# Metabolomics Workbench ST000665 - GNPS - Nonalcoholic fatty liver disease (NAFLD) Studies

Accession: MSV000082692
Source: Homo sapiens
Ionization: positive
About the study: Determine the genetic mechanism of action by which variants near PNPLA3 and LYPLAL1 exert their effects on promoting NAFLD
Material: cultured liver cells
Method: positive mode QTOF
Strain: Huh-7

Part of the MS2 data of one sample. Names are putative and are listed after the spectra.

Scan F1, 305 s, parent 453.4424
- 197.1999 0.02
- 198.1845 0.06 C12H24NO+
- 215.2110 0.02
- 225.2327 0.12 C14H29N2+
- 226.2161 0.46 C14H28NO+
- 243.2430 0.13 C14H31N2O+
- 253.2632 0.15 C16H33N2+
- 254.2478 0.53 C16H32NO+
- 259.0642 0.01
- 271.2743 0.15 C16H35N2O+
- 281.2935 0.02
- 282.2803 0.09 C18H36NO+
- 299.3062 0.02 C18H39N2O+
- 435.4315 0.02 C28H55N2O+ loss of H2O
- 453.4423 1.00 C28H57N2O2+ precursor
Scan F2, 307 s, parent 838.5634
- 184.0729 0.01
- 337.2727 0.05 C21H37O3+
- 339.2894 1.00 C21H39O3+
- 361.2731 0.04
- 363.2870 0.05
- 385.2739 0.63
- 387.2899 0.05 C25H39O3+
- 649.5191 0.04
- 779.4598 0.01
- 785.5083 0.05 C46H74O8P+ loss of 2 H2O + NH3
- 803.5203 0.16 C46H76O9P+ loss of H2O + NH3
- 820.5820 0.04
- 821.5292 0.35 C46H78O10P+ loss of NH3
- 838.5560 0.42 C46H81NO10P+ precursor
Scan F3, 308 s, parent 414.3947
- 57.0723 0.01
- 171.1384 0.20 C10H19O2+
- 232.9825 0.01
- 241.2538 0.01
- 256.2670 0.01
- 270.2794 0.28 C17H36NO+
- 288.2863 0.01
- 293.0044 0.01
- 294.0152 0.03
- 319.2641 0.01
- 353.9369 0.01
- 396.3745 0.01
- 397.3301 0.01
- 397.3513 0.01
- 397.3676 0.01
- 414.3958 1.00 C25H52NO3+ precursor
Scan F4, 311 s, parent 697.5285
- 146.9808 0.01
- 474.4648 0.01
- 514.4587 0.25 C32H61NNaO2+
- 638.4513 0.39 C34H66NNaO6P+ loss of C3H9N
- 697.5255 1.00 C37H75N2NaO6P+ precursor
Scan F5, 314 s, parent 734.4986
- 184.0730 0.08
- 185.0768 0.02
- 237.2207 0.01
- 311.2556 0.02
- 313.2743 0.04
- 324.2535 0.02
- 549.4877 1.00 C35H65O4+
- 675.5253 0.01
- 675.5522 0.02
- 676.5461 0.21
- 734.4977 0.50 C38H73NO10P+ precursor
Scan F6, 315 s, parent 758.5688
- 133.0914 0.02
- 183.1399 0.02
- 184.0726 0.51 C5H15NO4P+
- 208.0062 0.02
- 251.2383 0.02
- 281.0497 0.02
- 311.2585 0.02
- 313.2735 0.11 C19H37O3+
- 339.2856 0.07
- 415.0457 0.03
- 503.1275 0.02
- 514.4675 0.03
- 515.4418 0.02
- 515.4678 0.04 C31H63O5+
- 564.4629 0.05 C34H62NO5+
- 573.4854 0.24 C37H65O4+
- 575.4734 0.02
- 599.5064 0.55 C39H67O4+
- 617.4717 0.06
- 617.5108 0.41
- 639.4594 0.17 C36H66NO6P+•
- 697.5274 0.14
- 698.3221 0.02
- 698.5303 1.00
- 700.4883 0.05 C38H71NO8P+ loss of C4H10
- 700.5295 0.03
- 706.5250 0.05
- 720.4772 0.02
- 720.5151 0.02
- 740.5158 0.81
Scan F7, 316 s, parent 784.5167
- 184.0732 0.06
- 313.2744 0.08 C19H37O3+
- 374.2709 0.02
- 599.5029 0.99 C39H67O4+
- 625.5177 0.09 C41H69O4+
- 643.5208 0.02
- 726.5097 0.05 C40H73NO8P+ loss of C2H2O2
- 766.5319 0.10
- 784.5253 1.00
Scan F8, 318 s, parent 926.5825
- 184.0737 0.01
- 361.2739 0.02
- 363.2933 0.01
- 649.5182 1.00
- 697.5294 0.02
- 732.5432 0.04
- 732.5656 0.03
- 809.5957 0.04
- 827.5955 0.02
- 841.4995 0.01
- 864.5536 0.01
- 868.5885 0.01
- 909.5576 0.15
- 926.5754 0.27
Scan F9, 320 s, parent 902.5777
- 339.2902 0.06 C21H39O3+
- 625.5184 1.00
- 885.5497 0.15 C47H82O13P+ loss of NH3
- 902.5767 0.12 C47H85NO13P+ precursor
Scan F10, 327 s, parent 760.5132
- 184.0734 0.23
- 185.0772 0.02
- 311.2567 0.01
- 339.2883 0.03
- 575.5031 1.00 C37H67O4+
- 601.4987 0.01
- 601.5262 0.02
- 619.4688 0.11 C34H68O7P+
- 700.4852 0.04
- 701.5400 0.01
- 701.5685 0.01
- 702.5613 0.41
- 742.5336 0.02
- 760.5117 0.38 C40H75NO10P+ precursor
Scan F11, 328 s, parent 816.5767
- 184.0723 0.18 C9H12O4+•
- 311.2586 0.04 C19H35O3+
- 313.2683 0.02
- 337.2752 0.10 C21H37O3+
- 339.2894 1.00 C21H39O3+
- 363.2898 0.88 C23H39O3+
- 365.3071 0.11 C23H41O3+
- 391.3169 0.05
- 625.5274 0.02
- 626.5134 0.01
- 627.5309 0.14
- 639.4985 0.01
- 675.5483 0.01
- 717.5187 0.02
- 729.5331 0.02
- 758.5692 0.07 C42H81NO8P+ loss of C2H2O2
- 763.5269 0.04
- 781.5385 0.10 C44H78O9P+ loss of H2O + NH3
- 798.5751 0.05
- 798.6052 0.07
- 799.5470 0.43 C44H80O10P+ loss of NH3
- 813.9681 0.01
Scan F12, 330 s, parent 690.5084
- 86.0965 0.01
- 124.9995 0.03
- 184.0724 1.00 C9H12O4+•
- 185.0760 0.12
- 561.4889 0.02
- 575.5037 0.03
- 672.5373 0.01
- 672.5621 0.02
Scan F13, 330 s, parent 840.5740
- 184.0724 0.05
- 271.2397 0.01
- 337.2735 0.04
- 339.2892 1.00 C21H39O3+
- 341.3054 0.09 C21H41O3+
- 361.2710 0.04
- 363.2888 0.28 C23H39O3+
- 365.3029 0.08
- 385.2759 0.07 C25H37O3+
- 387.2887 0.65 C25H39O3+
- 389.3053 0.04
- 563.4966 0.02
- 651.5275 0.05
- 723.5460 0.01
- 780.4916 0.01
- 782.5552 0.02
- 787.5239 0.07 C46H76O8P+ loss of 2 H2O + NH3
- 805.5355 0.19 C46H78O9P+ loss of H2O + NH3
- 822.6020 0.10
- 823.5496 0.44 C46H80O10P+ loss of NH3
- 840.5775 0.64 C46H83NO10P+ precursor
Scan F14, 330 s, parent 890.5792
- 327.2887 0.05 C20H39O3+
- 385.2749 0.01
- 391.3205 0.02
- 613.5187 1.00 C40H69O4+
- 873.5488 0.17 C46H82O13P+ loss of NH3
- 890.5745 0.14 C46H85NO13P+ precursor
Scan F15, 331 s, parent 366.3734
- 55.0563 0.01
- 57.0722 0.02
- 67.0547 0.01 C5H7+
- 69.0712 0.02
- 71.0878 0.01
- 81.0705 0.02 C6H9+
- 83.0867 0.02
- 93.0695 0.01 C7H9+
- 95.0854 0.02 C7H11+
- 97.1015 0.02 C7H13+
- 107.0868 0.01
- 109.1010 0.01 C8H13+
- 111.1159 0.01
- 121.1019 0.02 C9H13+
- 123.1163 0.02 C9H15+
- 125.0940 0.01
- 128.1066 0.01 C7H14NO+
- 135.1167 0.03 C10H15+
- 139.1108 0.01
- 149.1321 0.02 C11H17+
- 151.1455 0.01
- 163.1471 0.01
- 167.1437 0.01 C11H19O+
- 173.1323 0.01
- 226.2161 0.01 C14H28NO+
- 254.2494 0.01 C16H32NO+
- 268.2635 0.01 C17H34NO+ loss of C7H14
- 275.2687 0.01
- 279.0958 0.01
- 296.2946 0.01 C19H38NO+ loss of C5H10
- 299.2718 0.02
- 317.2854 0.03
- 331.3361 0.06 C24H43+ loss of H2O + NH3
- 349.3116 0.12
- 349.3461 0.13 C24H45O+ loss of NH3
- 366.3737 1.00 C24H48NO+ precursor
Scan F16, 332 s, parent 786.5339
- 184.0734 0.23 C5H15NO4P+
- 601.5187 0.42 C39H69O4+
- 627.5311 0.04
- 645.4928 0.03
- 645.5414 0.02
- 726.5095 0.02
- 728.5236 1.00 C40H75NO8P+ loss of C2H2O2
- 768.5486 0.07
Scan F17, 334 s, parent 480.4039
- 137.0584 0.03
- 139.0803 0.04
- 165.0584 0.02
- 165.0880 0.03
- 167.0702 0.02
- 173.1455 0.01
- 177.0912 0.13 C11H13O2+
- 179.0671 0.03
- 179.0950 0.01
- 223.0740 0.01
- 263.1962 0.01
- 281.0506 0.02
- 286.3162 0.01
- 301.2111 0.01
- 333.2886 0.02
- 372.9744 0.02
- 385.3407 0.02
- 389.3062 0.02
- 399.3595 0.06
- 403.3479 0.06
- 403.3644 0.04
- 417.3725 0.12 C28H49O2+ loss of CH5NO2
- 427.3600 0.10 C29H47O2+ loss of 2 H2O + NH3
- 445.3682 0.48 C29H49O3+ loss of H2O + NH3
- 463.3807 1.00 C29H51O4+ loss of NH3
- 480.4043 0.11 C29H54NO4+ precursor
Scan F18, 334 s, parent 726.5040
- 146.9814 0.03 C2H5NaO4P+
- 184.0726 0.02
- 439.2211 0.01
- 521.4554 0.04
- 543.4385 0.14
- 667.4294 0.17 C35H65NaO8P+ loss of C3H9N
- 724.1828 0.01
- 726.5033 1.00 C38H74NNaO8P+ precursor

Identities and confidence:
F1 (453.4424): Likely formula C28H56N2O2 ([M+H]+, ion C28H57N2O2+).
Structure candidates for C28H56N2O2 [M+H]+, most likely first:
CCCCCCCCCCCCCC(=O)NCCNC(=O)CCCCCCCCCCC (in silico), p=18%
N-[4-(dodecanoylamino)butyl]dodecanamide, CCCCCCCCCCCC(=O)NCCCCNC(=O)CCCCCCCCCCC, p=3%
none of these, p=79%
F2 (838.5634): Ion formula probably C46H81NO10P+.
F3 (414.3947): The ion is C25H52NO3+. Likely class: Fatty Acyls. (p = 0.97)
F4 (697.5285): [M+Na]+ of SM 32:1;O2, C37H75N2O6P.
F5 (734.4986): phosphatidylserine; PS 32:1; C38H72NO10P; [M+H]+. Sum composition; the individual chains are not resolved.
F6 (758.5688): Level 3: PC 34:2 | C42H80NO8P | [M+H]+.
F7 (784.5167): Lipid: PS 36:4 (C42H74NO10P, [M+H]+).
F8 (926.5825): Likely formula C49H81O13P ([M+NH4]+, ion C49H85NO13P+).
F9 (902.5777): Likely formula C47H81O13P ([M+NH4]+, ion C47H85NO13P+). Likely class: Glycerophospholipids.
F10 (760.5132): PS 34:2, C40H74NO10P, [M+H]+; phosphatidylserine by its class-specific fragments. Only the total of carbons and double bonds is known.
F11 (816.5767): Likely formula C44H79O10P ([M+NH4]+, ion C44H83NO10P+). Likely class: Glycerophospholipids. (p = 0.97)
F12 (690.5084): PC 29:1, C37H72NO8P, [M+H]+; phosphatidylcholine by its class-specific fragments. Sum composition; the individual chains are not resolved.
F13 (840.5740): Likely formula C46H79O10P ([M+NH4]+, ion C46H83NO10P+). Likely class: Glycerophospholipids. (p = 0.99)
F14 (890.5792): [M+NH4]+ of PI 37:4, C46H81O13P (rule-based lipid annotation).
F15 (366.3734): The ion is C24H48NO+. (p = 0.93)
F16 (786.5339): [M+H]+ of PS 36:3, C42H76NO10P. (p = 0.99)
F17 (480.4039): Likely formula C29H50O4 ([M+NH4]+, ion C29H54NO4+). (p = 0.98).
Structure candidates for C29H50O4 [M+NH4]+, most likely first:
CC1=C(CCC(C)(O)CCCC(C)CCCC(C)CCCC(C)C)C(=O)C2(C)OC2(C)C1=O, p=16%
Alpha-Tocospiro A, CC(=O)C1(O)C(C)=C(C)C(=O)C12CCC(C)(CCCC(C)CCCC(C)CCCC(C)C)O2, p=15%
CC1=C(C)C(=O)C2(CCC(C)(O)CCCC(C)CCCC(C)CCCC(C)C)OC2(C)C1=O, p=10%
CC1=C2CCC(C)(CCCC(C)CCCC(C)CCCC(C)C)OC23OC3(C)C(C)(O)C1=O, p=7%
CC(=O)C12OC(C)(CCCC(C)CCCC(C)CCCC(C)C)CCC1(O)C(=O)C(C)=C2C, p=5%
none of these, p=47%
F18 (726.5040): [M+Na]+ of PC 30:1, C38H74NO8P.
